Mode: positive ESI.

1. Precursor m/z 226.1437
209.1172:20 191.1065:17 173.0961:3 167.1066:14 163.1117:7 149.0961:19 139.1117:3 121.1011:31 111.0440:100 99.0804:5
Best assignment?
Composition C12H20NO3+; not identified further. Elutes at 6.0 min.
Annotated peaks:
  209.1172 = C12H17O3+ (loss of NH3)
  191.1065 = C12H15O2+ (loss of H2O + NH3)
  167.1066 = C10H15O2+ (loss of C2H5NO)
  163.1117 = C11H15O+ (loss of CH5NO2)
  149.0961 = C10H13O+ (loss of C2H7NO2)
  111.0440 = C6H7O2+
  99.0804 = C6H11O+

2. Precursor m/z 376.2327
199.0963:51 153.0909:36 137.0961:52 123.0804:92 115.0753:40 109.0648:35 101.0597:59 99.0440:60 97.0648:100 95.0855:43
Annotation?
C18H34NO7+; most likely C18H30O7 as [M+NH4]+. No structure assigned. Elutes at 6.1 min.
Annotated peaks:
  199.0963 = C10H15O4+
  153.0909 = C9H13O2+
  115.0753 = C6H11O2+
  109.0648 = C7H9O+
  101.0597 = C5H9O2+
  99.0440 = C5H7O2+
  97.0648 = C6H9O+
  95.0855 = C7H11+

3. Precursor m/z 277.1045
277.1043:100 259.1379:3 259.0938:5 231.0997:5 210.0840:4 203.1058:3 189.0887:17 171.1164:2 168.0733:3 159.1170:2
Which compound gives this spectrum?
C13H18NaO5+; most likely C13H18O5 as [M+Na]+. No structure assigned. Elutes at 4.6 min.
Annotated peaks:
  277.1043 = C13H18NaO5+ precursor
  259.0938 = C13H16NaO4+ (loss of H2O)
  231.0997 = C12H16NaO3+ (loss of CH2O2)
  203.1058 = C13H15O2+ (loss of H3NaO3)
  189.0887 = C10H14NaO2+ (loss of C3H4O3)
  159.1170 = C12H15+

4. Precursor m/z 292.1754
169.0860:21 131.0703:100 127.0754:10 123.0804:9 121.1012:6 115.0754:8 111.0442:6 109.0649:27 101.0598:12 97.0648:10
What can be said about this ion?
C13H26NO6+; most likely C13H22O6 as [M+NH4]+. No structure assigned. Elutes at 4.4 min.
Annotated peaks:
  131.0703 = C6H11O3+
  127.0754 = C7H11O2+
  115.0754 = C6H11O2+
  111.0442 = C6H7O2+
  109.0649 = C7H9O+
  101.0598 = C5H9O2+
  97.0648 = C6H9O+

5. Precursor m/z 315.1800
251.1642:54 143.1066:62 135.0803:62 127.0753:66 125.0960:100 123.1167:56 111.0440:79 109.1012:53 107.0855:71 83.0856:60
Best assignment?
Composition C16H27O6+; not identified further. Elutes at 5.9 min.
Annotated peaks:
  251.1642 = C15H23O3+ (loss of CH2O2 + H2O)
  143.1066 = C8H15O2+
  135.0803 = C9H11O+
  127.0753 = C7H11O2+
  125.0960 = C8H13O+
  111.0440 = C6H7O2+
  109.1012 = C8H13+
  107.0855 = C8H11+
  83.0856 = C6H11+

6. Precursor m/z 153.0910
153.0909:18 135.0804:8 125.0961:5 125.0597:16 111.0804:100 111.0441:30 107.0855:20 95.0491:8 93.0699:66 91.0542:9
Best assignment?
Composition C9H13O2+; not identified further. Elutes at 4.4 min.
Annotated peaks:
  153.0909 = C9H13O2+ precursor
  135.0804 = C9H11O+ (loss of H2O)
  125.0961 = C8H13O+ (loss of CO)
  125.0597 = C7H9O2+ (loss of C2H4)
  111.0804 = C7H11O+ (loss of C2H2O)
  111.0441 = C6H7O2+ (loss of C3H6)
  107.0855 = C8H11+ (loss of CH2O2)
  95.0491 = C6H7O+ (loss of C3H6O)
  93.0699 = C7H9+ (loss of C2H4O2)
  91.0542 = C7H7+ (loss of C2H6O2)

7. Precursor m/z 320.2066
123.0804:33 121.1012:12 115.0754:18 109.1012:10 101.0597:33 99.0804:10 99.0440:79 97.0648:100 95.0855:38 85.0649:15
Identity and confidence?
C15H30NO6+; most likely C15H26O6 as [M+NH4]+. No structure assigned. Elutes at 6.7 min.
Annotated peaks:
  115.0754 = C6H11O2+
  109.1012 = C8H13+
  101.0597 = C5H9O2+
  99.0804 = C6H11O+
  99.0440 = C5H7O2+
  97.0648 = C6H9O+
  95.0855 = C7H11+
  85.0649 = C5H9O+
Possible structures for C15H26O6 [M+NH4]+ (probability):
  CC1(C)OCC(C2OC(C)(C)OC2C2COC(C)(C)O2)O1 0.23
  CC1(C)OCC(C2OC(C)(C)OC3COC(C)(C)OC32)O1 0.04
  not listed 0.73

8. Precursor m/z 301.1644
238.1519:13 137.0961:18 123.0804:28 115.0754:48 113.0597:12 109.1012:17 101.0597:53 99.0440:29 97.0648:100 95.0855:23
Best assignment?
Composition C15H25O6+; not identified further. Elutes at 6.3 min.
Annotated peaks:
  115.0754 = C6H11O2+
  113.0597 = C6H9O2+
  109.1012 = C8H13+
  101.0597 = C5H9O2+
  99.0440 = C5H7O2+
  97.0648 = C6H9O+
  95.0855 = C7H11+

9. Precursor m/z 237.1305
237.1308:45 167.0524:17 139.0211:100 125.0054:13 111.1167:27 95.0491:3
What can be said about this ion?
Composition C14H21OS+; not identified further. Elutes at 4.1 min.
Annotated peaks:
  237.1308 = C14H21OS+ precursor
  167.0524 = C9H11OS+ (loss of C5H10)
  139.0211 = C7H7OS+ (loss of C7H14)
  125.0054 = C6H5OS+
  111.1167 = C8H15+

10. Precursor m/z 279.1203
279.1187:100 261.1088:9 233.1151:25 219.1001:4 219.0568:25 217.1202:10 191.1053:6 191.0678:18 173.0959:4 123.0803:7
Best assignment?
Composition C13H20NaO5+; not identified further. Another ion of the same compound would help confirm this. Elutes at 5.4 min.
Annotated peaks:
  279.1187 = C13H20NaO5+ precursor
  261.1088 = C13H18NaO4+ (loss of H2O)
  233.1151 = C12H18NaO3+ (loss of CH2O2)
  217.1202 = C12H18NaO2+ (loss of CH2O3)
  191.0678 = C9H12NaO3+ (loss of C4H8O2)
  173.0959 = C12H13O+

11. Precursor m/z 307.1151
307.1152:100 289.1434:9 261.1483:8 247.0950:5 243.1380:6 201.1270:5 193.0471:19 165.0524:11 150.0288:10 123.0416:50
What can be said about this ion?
C14H20NaO6+; most likely C14H20O6 as [M+Na]+. No structure assigned. Elutes at 5.9 min.
Annotated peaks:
  307.1152 = C14H20NaO6+ precursor
  247.0950 = C12H16NaO4+ (loss of C2H4O2)
  193.0471 = C8H10NaO4+
  165.0524 = C7H10NaO3+
  123.0416 = C5H8NaO2+

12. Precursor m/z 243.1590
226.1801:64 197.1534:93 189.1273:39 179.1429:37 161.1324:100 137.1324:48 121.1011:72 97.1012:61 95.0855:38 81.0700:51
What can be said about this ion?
C13H23O4+; most likely C13H22O4 as [M+H]+. No structure assigned. Elutes at 6.3 min.
Annotated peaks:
  197.1534 = C12H21O2+ (loss of CH2O2)
  189.1273 = C13H17O+ (loss of 3 H2O)
  179.1429 = C12H19O+ (loss of CH2O2 + H2O)
  161.1324 = C12H17+ (loss of CH6O4)
  137.1324 = C10H17+
  97.1012 = C7H13+
  95.0855 = C7H11+
  81.0700 = C6H9+

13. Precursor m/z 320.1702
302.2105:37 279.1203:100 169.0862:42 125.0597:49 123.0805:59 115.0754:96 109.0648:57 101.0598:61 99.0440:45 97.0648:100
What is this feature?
C14H26NO7+; most likely C14H22O7 as [M+NH4]+. No structure assigned. Elutes at 5.2 min.
Annotated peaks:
  169.0862 = C9H13O3+
  125.0597 = C7H9O2+
  115.0754 = C6H11O2+
  109.0648 = C7H9O+
  101.0598 = C5H9O2+
  99.0440 = C5H7O2+
  97.0648 = C6H9O+

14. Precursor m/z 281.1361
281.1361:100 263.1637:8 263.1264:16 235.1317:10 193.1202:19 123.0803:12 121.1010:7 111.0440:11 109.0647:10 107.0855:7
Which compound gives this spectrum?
Composition C13H22NaO5+; not identified further. Another ion of the same compound would help confirm this. Elutes at 6.8 min.
Annotated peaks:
  281.1361 = C13H22NaO5+ precursor
  193.1202 = C10H18NaO2+ (loss of C3H4O3)
  111.0440 = C6H7O2+
  109.0647 = C7H9O+
  107.0855 = C8H11+

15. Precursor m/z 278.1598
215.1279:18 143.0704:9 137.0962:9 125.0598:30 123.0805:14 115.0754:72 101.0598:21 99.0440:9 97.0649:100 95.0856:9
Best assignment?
Composition C12H24NO6+; not identified further. Elutes at 4.4 min.
Annotated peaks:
  215.1279 = C11H19O4+ (loss of CH5NO2)
  143.0704 = C7H11O3+
  125.0598 = C7H9O2+
  115.0754 = C6H11O2+
  101.0598 = C5H9O2+
  99.0440 = C5H7O2+
  97.0649 = C6H9O+
  95.0856 = C7H11+

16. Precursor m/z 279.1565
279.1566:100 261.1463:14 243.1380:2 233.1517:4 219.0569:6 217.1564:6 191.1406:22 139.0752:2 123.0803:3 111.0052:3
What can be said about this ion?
C14H24NaO4+; most likely C14H24O4 as [M+Na]+. No structure assigned. Another ion of the same compound would help confirm this. Elutes at 7.1 min.
Annotated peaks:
  279.1566 = C14H24NaO4+ precursor
  261.1463 = C14H22NaO3+ (loss of H2O)
  233.1517 = C13H22NaO2+ (loss of CH2O2)
  217.1564 = C13H22NaO+ (loss of CH2O3)
  191.1406 = C11H20NaO+ (loss of C3H4O3)
  139.0752 = C8H11O2+
  111.0052 = C3H4NaO3+

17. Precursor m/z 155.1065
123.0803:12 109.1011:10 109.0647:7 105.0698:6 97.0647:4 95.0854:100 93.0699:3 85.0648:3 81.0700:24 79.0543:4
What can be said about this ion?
Composition C9H15O2+; not identified further. Elutes at 5.6 min.
Annotated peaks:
  109.1011 = C8H13+ (loss of CH2O2)
  109.0647 = C7H9O+ (loss of C2H6O)
  105.0698 = C8H9+ (loss of CH6O2)
  95.0854 = C7H11+ (loss of C2H4O2)
  81.0700 = C6H9+ (loss of C3H6O2)

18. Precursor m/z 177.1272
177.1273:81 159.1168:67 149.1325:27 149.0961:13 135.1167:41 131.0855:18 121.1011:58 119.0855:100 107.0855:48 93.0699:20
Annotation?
Composition C12H17O+; not identified further. Elutes at 6.8 min.
Annotated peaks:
  177.1273 = C12H17O+ precursor
  159.1168 = C12H15+ (loss of H2O)
  149.1325 = C11H17+ (loss of CO)
  149.0961 = C10H13O+ (loss of C2H4)
  135.1167 = C10H15+ (loss of C2H2O)
  131.0855 = C10H11+ (loss of C2H6O)
  119.0855 = C9H11+ (loss of C3H6O)
  107.0855 = C8H11+ (loss of C4H6O)
  93.0699 = C7H9+ (loss of C5H8O)

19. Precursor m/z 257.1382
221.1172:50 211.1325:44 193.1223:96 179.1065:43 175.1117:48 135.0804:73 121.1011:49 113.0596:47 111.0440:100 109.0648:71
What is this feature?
C13H21O5+; most likely C13H20O5 as [M+H]+. No structure assigned. Elutes at 5.4 min.
Annotated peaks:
  221.1172 = C13H17O3+ (loss of 2 H2O)
  211.1325 = C12H19O3+ (loss of CH2O2)
  193.1223 = C12H17O2+ (loss of CH2O2 + H2O)
  179.1065 = C11H15O2+ (loss of C2H6O3)
  175.1117 = C12H15O+ (loss of CH6O4)
  135.0804 = C9H11O+
  113.0596 = C6H9O2+
  111.0440 = C6H7O2+
  109.0648 = C7H9O+
Possible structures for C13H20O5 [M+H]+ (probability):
  CC1CC(C)(C2OC(=O)C(C)C(O)C2C)OC1=O 0.10
  not listed 0.90

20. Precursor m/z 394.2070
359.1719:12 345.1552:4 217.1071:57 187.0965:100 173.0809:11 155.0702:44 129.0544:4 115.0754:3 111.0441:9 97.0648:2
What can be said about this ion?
C17H32NO9+; most likely C17H28O9 as [M+NH4]+. No structure assigned. Class: Carboxylic acids and derivatives. Elutes at 7.0 min.
Annotated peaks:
  217.1071 = C10H17O5+
  187.0965 = C9H15O4+
  173.0809 = C8H13O4+
  155.0702 = C8H11O3+
  111.0441 = C6H7O2+
Possible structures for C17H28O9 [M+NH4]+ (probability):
  COC(=O)CCCCC(=O)OCCOCCOC(=O)CCCCC(=O)O (in silico) 0.14
  not listed 0.86

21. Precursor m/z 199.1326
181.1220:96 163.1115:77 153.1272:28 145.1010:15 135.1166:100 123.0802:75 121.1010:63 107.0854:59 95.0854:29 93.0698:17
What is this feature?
Level 3: related to the [M+H]+ ion of Loliolide, CC1(C)CC(O)CC2(C)OC(=O)C=C12, with +H2 (+2.0157 Da). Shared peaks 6, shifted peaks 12. Formula C11H18O3, [M+H]+. Probably two more hydrogens (a reduced form); the site is not known. The link is tentative. Elutes at 5.8 min.
Annotated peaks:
  181.1220 = C11H17O2+ (loss of H2O)
  163.1115 = C11H15O+ (loss of 2 H2O)
  153.1272 = C10H17O+ (loss of CH2O2)
  145.1010 = C11H13+ (loss of 3 H2O)
  135.1166 = C10H15+ (loss of CH2O2 + H2O)
  107.0854 = C8H11+ (loss of C3H8O3)
  95.0854 = C7H11+
  93.0698 = C7H9+

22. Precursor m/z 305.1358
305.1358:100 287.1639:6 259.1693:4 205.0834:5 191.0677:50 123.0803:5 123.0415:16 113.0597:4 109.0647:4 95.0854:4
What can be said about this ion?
Composition C15H22NaO5+; not identified further. Elutes at 7.3 min.
Annotated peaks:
  305.1358 = C15H22NaO5+ precursor
  205.0834 = C10H14NaO3+
  191.0677 = C9H12NaO3+
  123.0415 = C5H8NaO2+
  113.0597 = C6H9O2+
  109.0647 = C7H9O+
  95.0854 = C7H11+

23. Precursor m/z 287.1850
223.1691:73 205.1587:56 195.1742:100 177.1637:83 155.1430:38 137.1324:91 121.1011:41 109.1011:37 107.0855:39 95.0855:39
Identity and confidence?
Composition C15H27O5+; not identified further. Elutes at 7.5 min.
Annotated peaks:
  223.1691 = C14H23O2+ (loss of CH2O2 + H2O)
  205.1587 = C14H21O+ (loss of CH6O4)
  195.1742 = C13H23O+ (loss of C2H4O4)
  177.1637 = C13H21+
  155.1430 = C10H19O+
  137.1324 = C10H17+
  109.1011 = C8H13+
  107.0855 = C8H11+
  95.0855 = C7H11+

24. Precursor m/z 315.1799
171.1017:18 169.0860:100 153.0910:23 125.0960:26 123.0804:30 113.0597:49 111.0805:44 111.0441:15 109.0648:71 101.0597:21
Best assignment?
Composition C16H27O6+; not identified further. Elutes at 5.1 min.
Annotated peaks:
  171.1017 = C9H15O3+
  169.0860 = C9H13O3+
  153.0910 = C9H13O2+
  125.0960 = C8H13O+
  113.0597 = C6H9O2+
  111.0805 = C7H11O+
  111.0441 = C6H7O2+
  109.0648 = C7H9O+
  101.0597 = C5H9O2+

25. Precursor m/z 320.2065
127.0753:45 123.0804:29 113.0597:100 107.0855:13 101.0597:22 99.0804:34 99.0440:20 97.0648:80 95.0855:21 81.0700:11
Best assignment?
C15H30NO6+; most likely C15H26O6 as [M+NH4]+. No structure assigned. Elutes at 6.0 min.
Annotated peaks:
  127.0753 = C7H11O2+
  113.0597 = C6H9O2+
  107.0855 = C8H11+
  101.0597 = C5H9O2+
  99.0804 = C6H11O+
  99.0440 = C5H7O2+
  97.0648 = C6H9O+
  95.0855 = C7H11+
  81.0700 = C6H9+
Possible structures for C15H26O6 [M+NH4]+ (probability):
  CC1(C)OCC(C2OC(C)(C)OC2C2COC(C)(C)O2)O1 0.21
  not listed 0.79

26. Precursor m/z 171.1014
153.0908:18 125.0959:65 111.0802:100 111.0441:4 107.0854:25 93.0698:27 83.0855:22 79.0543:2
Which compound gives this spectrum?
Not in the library, but it fragments like 3-phenyllactic acid (O=C(O)C(O)Cc1ccccc1) offset by +4.0313 = +H4. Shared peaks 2, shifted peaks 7. Formula C9H14O3, [M+H]+. Reads as four more hydrogens. The scaffold is a hypothesis. Elutes at 4.2 min.
Annotated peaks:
  153.0908 = C9H13O2+ (loss of H2O)
  125.0959 = C8H13O+ (loss of CH2O2)
  111.0802 = C7H11O+ (loss of C2H4O2)
  107.0854 = C8H11+ (loss of CH2O2 + H2O)
  93.0698 = C7H9+ (loss of C2H6O3)
  83.0855 = C6H11+ (loss of C3H4O3)
  79.0543 = C6H7+ (loss of C3H8O3)

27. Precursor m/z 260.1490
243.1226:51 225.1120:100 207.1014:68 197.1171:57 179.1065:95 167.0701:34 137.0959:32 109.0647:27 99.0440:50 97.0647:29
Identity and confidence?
C12H22NO5+; most likely C12H18O5 as [M+NH4]+. No structure assigned. Elutes at 4.1 min.
Annotated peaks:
  243.1226 = C12H19O5+ (loss of NH3)
  225.1120 = C12H17O4+ (loss of H2O + NH3)
  207.1014 = C12H15O3+ (loss of 2 H2O + NH3)
  197.1171 = C11H17O3+ (loss of CH5NO2)
  179.1065 = C11H15O2+ (loss of CH7NO3)
  167.0701 = C9H11O3+ (loss of C3H11NO2)
  109.0647 = C7H9O+
  99.0440 = C5H7O2+
  97.0647 = C6H9O+

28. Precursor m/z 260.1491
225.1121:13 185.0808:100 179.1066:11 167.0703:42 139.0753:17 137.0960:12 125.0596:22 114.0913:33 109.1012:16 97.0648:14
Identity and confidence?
Composition C12H22NO5+; not identified further. Elutes at 3.8 min.
Annotated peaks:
  225.1121 = C12H17O4+ (loss of H2O + NH3)
  185.0808 = C9H13O4+ (loss of C3H9NO)
  179.1066 = C11H15O2+ (loss of CH7NO3)
  167.0703 = C9H11O3+ (loss of C3H11NO2)
  139.0753 = C8H11O2+
  125.0596 = C7H9O2+
  109.1012 = C8H13+
  97.0648 = C6H9O+

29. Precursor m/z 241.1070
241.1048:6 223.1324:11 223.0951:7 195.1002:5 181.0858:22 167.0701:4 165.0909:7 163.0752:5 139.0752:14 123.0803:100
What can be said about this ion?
C12H17O5+; most likely C12H16O5 as [M+H]+. No structure assigned. Elutes at 4.6 min.
Annotated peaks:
  241.1048 = C12H17O5+ precursor
  181.0858 = C10H13O3+ (loss of C2H4O2)
  165.0909 = C10H13O2+ (loss of C2H4O3)
  163.0752 = C10H11O2+ (loss of C2H6O3)
  139.0752 = C8H11O2+

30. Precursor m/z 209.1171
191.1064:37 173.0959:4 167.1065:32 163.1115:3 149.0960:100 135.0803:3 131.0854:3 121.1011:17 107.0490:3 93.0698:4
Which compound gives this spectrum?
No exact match. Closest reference: 3-hydroxy-4,6-nonadienoic acid, CCC=CC=CC(O)CC(=O)O ([M+H-H2O]+ 153.0910), shifted by +56.0262 (+C3H4O). 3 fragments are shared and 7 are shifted. Ion formula C12H17O3+. The formula is firmer than the structure. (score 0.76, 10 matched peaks). Elutes at 4.2 min.
Annotated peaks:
  191.1064 = C12H15O2+ (loss of H2O)
  173.0959 = C12H13O+ (loss of 2 H2O)
  167.1065 = C10H15O2+ (loss of C2H2O)
  163.1115 = C11H15O+ (loss of CH2O2)
  149.0960 = C10H13O+ (loss of C2H4O2)
  135.0803 = C9H11O+ (loss of C3H6O2)
  107.0490 = C7H7O+
  93.0698 = C7H9+

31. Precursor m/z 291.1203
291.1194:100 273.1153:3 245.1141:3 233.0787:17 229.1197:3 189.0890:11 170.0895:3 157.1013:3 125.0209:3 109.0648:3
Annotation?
Composition C14H20NaO5+; not identified further. Elutes at 4.4 min.
Annotated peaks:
  291.1194 = C14H20NaO5+ precursor
  245.1141 = C13H18NaO3+ (loss of CH2O2)
  233.0787 = C11H14NaO4+ (loss of C3H6O)
  229.1197 = C13H18NaO2+ (loss of CH2O3)
  189.0890 = C10H14NaO2+
  157.1013 = C12H13+
  125.0209 = C4H6NaO3+
  109.0648 = C7H9O+

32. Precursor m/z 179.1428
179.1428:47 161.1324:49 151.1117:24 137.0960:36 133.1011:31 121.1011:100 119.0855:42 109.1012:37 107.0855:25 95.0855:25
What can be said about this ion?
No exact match. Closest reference: 10-Hydroxydecanoic acid, O=C(O)CCCCCCCCCO ([M+H-2H2O]+ 153.1274), shifted by +26.0157 (+C2H2). 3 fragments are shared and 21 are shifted. Ion formula C12H19O+. Likely change: C2H2 more (two carbons and a double bond). Treat the relationship as a lead only. Elutes at 7.3 min.
Annotated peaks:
  179.1428 = C12H19O+ precursor
  161.1324 = C12H17+ (loss of H2O)
  151.1117 = C10H15O+ (loss of C2H4)
  119.0855 = C9H11+ (loss of C3H8O)
  109.1012 = C8H13+ (loss of C4H6O)
  107.0855 = C8H11+ (loss of C4H8O)
  95.0855 = C7H11+ (loss of C5H8O)

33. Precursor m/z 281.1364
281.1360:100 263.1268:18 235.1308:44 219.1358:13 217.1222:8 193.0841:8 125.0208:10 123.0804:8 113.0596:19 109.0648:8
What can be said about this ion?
Composition C13H22NaO5+; not identified further. Another ion of the same compound would help confirm this. Elutes at 5.5 min.
Annotated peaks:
  281.1360 = C13H22NaO5+ precursor
  235.1308 = C12H20NaO3+ (loss of CH2O2)
  219.1358 = C12H20NaO2+ (loss of CH2O3)
  193.0841 = C9H14NaO3+ (loss of C4H8O2)
  125.0208 = C4H6NaO3+
  113.0596 = C6H9O2+
  109.0648 = C7H9O+

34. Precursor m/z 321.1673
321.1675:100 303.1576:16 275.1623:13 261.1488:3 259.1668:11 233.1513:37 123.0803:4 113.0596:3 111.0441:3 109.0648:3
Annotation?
C16H26NaO5+; most likely C16H26O5 as [M+Na]+. No structure assigned. Elutes at 7.3 min.
Annotated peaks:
  321.1675 = C16H26NaO5+ precursor
  303.1576 = C16H24NaO4+ (loss of H2O)
  275.1623 = C15H24NaO3+ (loss of CH2O2)
  261.1488 = C16H21O3+ (loss of H5NaO2)
  259.1668 = C15H24NaO2+ (loss of CH2O3)
  233.1513 = C13H22NaO2+ (loss of C3H4O3)
  113.0596 = C6H9O2+
  111.0441 = C6H7O2+
  109.0648 = C7H9O+
Possible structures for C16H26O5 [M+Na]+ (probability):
  CC1CCC2(C)C(C)C(O)OC3OC4(C)CCC1C32OO4 0.13
  CC1CCC2C(C)C(O)OC3OC4(C)CCC1C32COO4 0.07
  CC1CCC2C(C)C(O)OC3OC4(C)CCCC1C32OO4 0.03
  not listed 0.77

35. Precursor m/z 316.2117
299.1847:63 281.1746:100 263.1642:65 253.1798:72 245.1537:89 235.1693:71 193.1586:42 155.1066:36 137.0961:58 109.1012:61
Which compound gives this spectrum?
C16H30NO5+; most likely C16H26O5 as [M+NH4]+. No structure assigned. Elutes at 7.2 min.
Annotated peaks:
  299.1847 = C16H27O5+ (loss of NH3)
  281.1746 = C16H25O4+ (loss of H2O + NH3)
  263.1642 = C16H23O3+ (loss of 2 H2O + NH3)
  253.1798 = C15H25O3+ (loss of CH5NO2)
  245.1537 = C16H21O2+ (loss of H9NO3)
  235.1693 = C15H23O2+ (loss of CH7NO3)
  193.1586 = C13H21O+
  155.1066 = C9H15O2+
  109.1012 = C8H13+

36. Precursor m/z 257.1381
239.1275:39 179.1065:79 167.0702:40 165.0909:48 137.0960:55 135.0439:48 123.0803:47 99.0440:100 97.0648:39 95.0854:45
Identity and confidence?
Composition C13H21O5+; not identified further. Elutes at 5.7 min.
Annotated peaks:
  239.1275 = C13H19O4+ (loss of H2O)
  179.1065 = C11H15O2+ (loss of C2H6O3)
  167.0702 = C9H11O3+ (loss of C4H10O2)
  165.0909 = C10H13O2+ (loss of C3H8O3)
  135.0439 = C8H7O2+
  99.0440 = C5H7O2+
  97.0648 = C6H9O+
  95.0854 = C7H11+

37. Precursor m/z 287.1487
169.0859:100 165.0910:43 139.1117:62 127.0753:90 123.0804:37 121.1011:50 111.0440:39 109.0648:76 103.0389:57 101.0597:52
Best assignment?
Composition C14H23O6+; not identified further. Elutes at 4.0 min.
Annotated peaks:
  169.0859 = C9H13O3+
  165.0910 = C10H13O2+
  139.1117 = C9H15O+
  127.0753 = C7H11O2+
  111.0440 = C6H7O2+
  109.0648 = C7H9O+
  103.0389 = C4H7O3+
  101.0597 = C5H9O2+

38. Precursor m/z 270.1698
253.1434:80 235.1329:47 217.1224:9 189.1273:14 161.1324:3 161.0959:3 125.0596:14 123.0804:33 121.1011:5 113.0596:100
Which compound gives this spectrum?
Composition C14H24NO4+; not identified further. Elutes at 6.2 min.
Annotated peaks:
  253.1434 = C14H21O4+ (loss of NH3)
  235.1329 = C14H19O3+ (loss of H2O + NH3)
  217.1224 = C14H17O2+ (loss of 2 H2O + NH3)
  189.1273 = C13H17O+ (loss of CH7NO3)
  125.0596 = C7H9O2+
  113.0596 = C6H9O2+

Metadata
Source given for the study: environmental samples
Mass spectrometer: Q Exactive
Extract: solid phase extraction (PPL), methanol
Material: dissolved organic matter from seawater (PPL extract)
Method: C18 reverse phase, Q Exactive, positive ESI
Title: Lab ETNP 2017 and 2018
